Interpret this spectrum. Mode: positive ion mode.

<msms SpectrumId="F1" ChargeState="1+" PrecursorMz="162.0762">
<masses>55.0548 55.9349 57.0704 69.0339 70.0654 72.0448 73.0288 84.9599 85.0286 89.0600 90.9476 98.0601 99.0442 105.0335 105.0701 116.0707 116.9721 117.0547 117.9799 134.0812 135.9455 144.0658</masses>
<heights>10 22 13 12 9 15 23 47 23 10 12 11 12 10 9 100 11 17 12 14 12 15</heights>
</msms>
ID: Composition C6H12NO4+; not identified further. Retention 8.6 min.
Peak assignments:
- 55.0548 C4H7+
- 57.0704 C4H9+
- 69.0339 C4H5O+ loss of C2H7NO3
- 70.0654 C4H8N+ loss of C2H4O4
- 72.0448 C3H6NO+ loss of C3H6O3
- 73.0288 C3H5O2+ loss of C3H7NO2
- 85.0286 C4H5O2+ loss of C2H7NO2
- 89.0600 C4H9O2+ loss of C2H3NO2
- 98.0601 C5H8NO+ loss of CH2O2 + H2O
- 99.0442 C5H7O2+ loss of CH5NO2
- 116.0707 C5H10NO2+ loss of CH2O2
- 117.0547 C5H9O3+ loss of CH3NO
- 134.0812 C5H12NO3+ loss of CO
- 144.0658 C6H10NO3+ loss of H2O

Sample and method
Organism: Homo sapiens
Mass spectrometer: Q Exactive
Study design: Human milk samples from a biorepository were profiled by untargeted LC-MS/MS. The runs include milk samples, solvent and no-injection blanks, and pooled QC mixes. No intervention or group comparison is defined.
Material: human milk
